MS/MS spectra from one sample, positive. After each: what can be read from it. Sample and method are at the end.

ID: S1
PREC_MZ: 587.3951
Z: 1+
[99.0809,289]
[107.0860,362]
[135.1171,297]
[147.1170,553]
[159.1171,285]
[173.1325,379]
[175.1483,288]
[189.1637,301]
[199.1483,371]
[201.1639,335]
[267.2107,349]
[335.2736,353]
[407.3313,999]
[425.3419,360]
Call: Ion formula C35H55O7+; adduct and structure open. (p = 1.00). RT 301 s.
Peaks:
m/z 99.0809 C6H11O+
m/z 107.0860 C8H11+
m/z 135.1171 C10H15+
m/z 147.1170 C11H15+
m/z 159.1171 C12H15+
m/z 173.1325 C13H17+
m/z 175.1483 C13H19+
m/z 189.1637 C14H21+
m/z 199.1483 C15H19+
m/z 201.1639 C15H21+
m/z 267.2107 C20H27+
m/z 335.2736 C25H35+
m/z 407.3313 C29H43O+
m/z 425.3419 C29H45O2+

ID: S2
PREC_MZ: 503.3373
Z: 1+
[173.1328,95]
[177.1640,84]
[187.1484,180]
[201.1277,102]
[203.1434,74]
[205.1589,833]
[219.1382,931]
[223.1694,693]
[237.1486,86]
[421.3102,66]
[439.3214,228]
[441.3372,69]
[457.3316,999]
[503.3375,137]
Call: Ion formula C30H47O6+; adduct and structure open. (p = 0.93). RT 294 s.
Peaks:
m/z 173.1328 C13H17+
m/z 177.1640 C13H21+
m/z 187.1484 C14H19+
m/z 201.1277 C14H17O+
m/z 203.1434 C14H19O+
m/z 205.1589 C14H21O+
m/z 219.1382 C14H19O2+
m/z 223.1694 C14H23O2+
m/z 237.1486 C14H21O3+
m/z 421.3102 C29H41O2+ loss of CH6O4
m/z 439.3214 C29H43O3+ loss of CH2O2 + H2O
m/z 441.3372 C29H45O3+ loss of CH2O3
m/z 457.3316 C29H45O4+ loss of CH2O2
m/z 503.3375 C30H47O6+ (precursor)

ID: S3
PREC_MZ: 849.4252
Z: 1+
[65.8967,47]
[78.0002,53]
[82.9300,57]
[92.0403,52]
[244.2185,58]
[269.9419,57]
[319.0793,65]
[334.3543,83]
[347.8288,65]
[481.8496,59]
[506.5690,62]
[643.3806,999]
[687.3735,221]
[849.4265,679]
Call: Ion formula C42H66NaO16+; adduct and structure open. (p = 0.93). RT 295 s.
Peaks:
m/z 319.0793 C14H16NaO7+
m/z 643.3806 C35H56NaO9+
m/z 687.3735 C36H56NaO11+
m/z 849.4265 C42H66NaO16+ (precursor)

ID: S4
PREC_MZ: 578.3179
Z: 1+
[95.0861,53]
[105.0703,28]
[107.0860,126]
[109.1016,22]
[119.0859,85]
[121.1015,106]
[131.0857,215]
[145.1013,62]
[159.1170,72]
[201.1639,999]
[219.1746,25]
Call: Likely formula C27H44O12 ([M+NH4]+, ion C27H48NO12+). (p = 0.99). RT 282 s.
Peaks:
m/z 95.0861 C7H11+
m/z 107.0860 C8H11+
m/z 119.0859 C9H11+
m/z 121.1015 C9H13+
m/z 131.0857 C10H11+
m/z 145.1013 C11H13+
m/z 159.1170 C12H15+
m/z 201.1639 C15H21+

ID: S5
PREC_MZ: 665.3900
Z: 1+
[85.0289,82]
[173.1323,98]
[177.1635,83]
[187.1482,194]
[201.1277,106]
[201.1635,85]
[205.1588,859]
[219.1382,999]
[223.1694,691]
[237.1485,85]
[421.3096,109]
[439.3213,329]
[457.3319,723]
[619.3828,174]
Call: Ion formula C36H57O11+; adduct and structure open. (p = 1.00). RT 296 s.
Peaks:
m/z 85.0289 C4H5O2+
m/z 173.1323 C13H17+
m/z 177.1635 C13H21+
m/z 187.1482 C14H19+
m/z 201.1277 C14H17O+
m/z 201.1635 C15H21+
m/z 205.1588 C14H21O+
m/z 219.1382 C14H19O2+
m/z 223.1694 C14H23O2+
m/z 237.1485 C14H21O3+
m/z 421.3096 C29H41O2+
m/z 439.3213 C29H43O3+
m/z 457.3319 C29H45O4+

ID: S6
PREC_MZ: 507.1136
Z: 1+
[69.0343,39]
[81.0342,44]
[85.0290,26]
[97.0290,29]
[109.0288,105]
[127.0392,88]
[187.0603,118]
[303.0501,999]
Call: C23H22O13, seen as [M+H]+. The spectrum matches Quercetin-3-O-glucosyl-6''-acetate, CC(=O)OCC1OC(Oc2c(-c3ccc(O)c(O)c3)oc3cc(O)cc(O)c3c2=O)C(O)C(O)C1O (MSI level 2). A positional isomer or stereoisomer could give the same spectrum. Belongs to Phenylpropanoids and polyketides / Flavonoids. RT 291 s.
Peaks:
m/z 81.0342 C5H5O+
m/z 109.0288 C6H5O2+
m/z 127.0392 C6H7O3+
m/z 187.0603 C8H11O5+
m/z 303.0501 C15H11O7+

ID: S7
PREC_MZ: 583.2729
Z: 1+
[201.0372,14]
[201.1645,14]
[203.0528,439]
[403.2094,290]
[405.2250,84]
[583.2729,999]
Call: Likely formula C27H44O12 ([M+Na]+, ion C27H44NaO12+). (p = 0.99). RT 282 s.
Peaks:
m/z 203.0528 C6H12NaO6+
m/z 403.2094 C21H32NaO6+
m/z 405.2250 C21H34NaO6+
m/z 583.2729 C27H44NaO12+ (precursor)

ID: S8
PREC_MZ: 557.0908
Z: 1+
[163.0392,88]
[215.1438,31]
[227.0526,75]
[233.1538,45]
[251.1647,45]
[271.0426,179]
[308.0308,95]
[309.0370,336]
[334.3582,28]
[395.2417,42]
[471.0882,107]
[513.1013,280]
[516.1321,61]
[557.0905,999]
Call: Likely formula C24H22O14 ([M+Na]+, ion C24H22NaO14+). Likely class: Flavonoids. (p = 0.96). RT 299 s.
Possible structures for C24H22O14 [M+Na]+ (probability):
49% UNII-Y21Y84KXUM, O=C(O)CC(=O)OCC1OC(Oc2c(-c3ccc(O)cc3)oc3cc(O)cc(O)c3c2=O)C(O)C(O)C1O
13% O=C(O)CC(=O)OC1C(O)C(CO)OC(Oc2c(-c3ccc(O)cc3)oc3cc(O)cc(O)c3c2=O)C1O
11% O=C(O)CC(=O)OC1C(CO)OC(Oc2c(-c3ccc(O)cc3)oc3cc(O)cc(O)c3c2=O)C(O)C1O
27% something else
Peaks:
m/z 163.0392 C9H7O3+
m/z 227.0526 C8H12NaO6+
m/z 271.0426 C9H12NaO8+
m/z 308.0308 C15H9NaO6+•
m/z 309.0370 C15H10NaO6+
m/z 513.1013 C23H22NaO12+ loss of CO2
m/z 557.0905 C24H22NaO14+ (precursor)

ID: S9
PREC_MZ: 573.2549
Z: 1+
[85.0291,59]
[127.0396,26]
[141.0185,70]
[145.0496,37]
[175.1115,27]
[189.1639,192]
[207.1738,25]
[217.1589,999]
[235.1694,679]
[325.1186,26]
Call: Ion formula C27H41O13+; adduct and structure open. (p = 0.99). RT 284 s.
Peaks:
m/z 85.0291 C4H5O2+
m/z 141.0185 C6H5O4+
m/z 189.1639 C14H21+
m/z 217.1589 C15H21O+
m/z 235.1694 C15H23O2+

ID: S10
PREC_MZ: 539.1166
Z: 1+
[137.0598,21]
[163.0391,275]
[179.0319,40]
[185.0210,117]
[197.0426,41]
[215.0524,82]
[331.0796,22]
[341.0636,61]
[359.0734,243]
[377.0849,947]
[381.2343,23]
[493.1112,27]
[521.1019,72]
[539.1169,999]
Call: Level 2: Isochlorogenic acid A | C25H24O12 | [M+Na]+ | C1C(OC(=O)C=Cc2ccc(O)c(O)c2)C(O)C(OC(=O)C=Cc2ccc(O)c(O)c2)CC1(O)C(=O)O. (Organic oxygen compounds > Organooxygen compounds). RT 296 s.
Peaks:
m/z 163.0391 C9H7O3+ caffeoyl acylium
m/z 179.0319 C7H8NaO4+
m/z 185.0210 C9H6NaO3+
m/z 197.0426 C7H10NaO5+
m/z 215.0524 C7H12NaO6+
m/z 331.0796 C15H16NaO7+
m/z 359.0734 C16H16NaO8+
m/z 377.0849 C16H18NaO9+
m/z 493.1112 C24H22NaO10+ loss of CH2O2
m/z 539.1169 C25H24NaO12+ (precursor)

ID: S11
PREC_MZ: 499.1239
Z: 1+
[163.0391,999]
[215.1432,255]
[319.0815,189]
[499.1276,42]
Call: Isochlorogenic acid A, O=C(C=Cc1ccc(O)c(O)c1)OC1CC(O)(C(=O)O)CC(OC(=O)C=Cc2ccc(O)c(O)c2)C1O or a close isomer (C25H24O12, [M+H-H2O]+). Likely class: Organooxygen compounds. (p = 0.91). RT 279 s.
Possible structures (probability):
50% Isochlorogenic acid A, O=C(C=Cc1ccc(O)c(O)c1)OC1CC(O)(C(=O)O)CC(OC(=O)C=Cc2ccc(O)c(O)c2)C1O as [M+H-H2O]+
6% 3,4-di-O-caffeoylquinic acid, O=C(C=Cc1ccc(O)c(O)c1)OC1CC(O)(C(=O)O)CC(O)C1OC(=O)C=Cc1ccc(O)c(O)c1 as [M+H-H2O]+
6% Cynarin, O=C(C=Cc1ccc(O)c(O)c1)OC1CC(OC(=O)C=Cc2ccc(O)c(O)c2)(C(=O)O)CC(O)C1O as [M+H-H2O]+
5% 3,4-Dicaffeoyl-1,5-quinolactone, O=C(C=Cc1ccc(O)c(O)c1)OC1CC2(O)CC(OC2=O)C1OC(=O)C=Cc1ccc(O)c(O)c1 as [M+H]+
33% something else
Peaks:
m/z 163.0391 C9H7O3+
m/z 319.0815 C16H15O7+
m/z 499.1276 C25H23O11+ (precursor)

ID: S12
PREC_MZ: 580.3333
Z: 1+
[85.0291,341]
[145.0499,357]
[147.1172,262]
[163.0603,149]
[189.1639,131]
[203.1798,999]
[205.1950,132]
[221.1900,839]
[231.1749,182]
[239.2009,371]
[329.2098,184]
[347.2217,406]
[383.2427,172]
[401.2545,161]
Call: Likely formula C27H46O12 ([M+NH4]+, ion C27H50NO12+). (p = 0.99). RT 280 s.
Peaks:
m/z 85.0291 C4H5O2+
m/z 145.0499 C6H9O4+
m/z 147.1172 C11H15+
m/z 163.0603 C6H11O5+
m/z 189.1639 C14H21+
m/z 203.1798 C15H23+
m/z 205.1950 C15H25+
m/z 221.1900 C15H25O+
m/z 231.1749 C16H23O+
m/z 239.2009 C15H27O2+
m/z 383.2427 C21H35O6+
m/z 401.2545 C21H37O7+

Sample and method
Organism or sample type: Petasites hybridus
Acquired on: Orbitrap Fusion
Sample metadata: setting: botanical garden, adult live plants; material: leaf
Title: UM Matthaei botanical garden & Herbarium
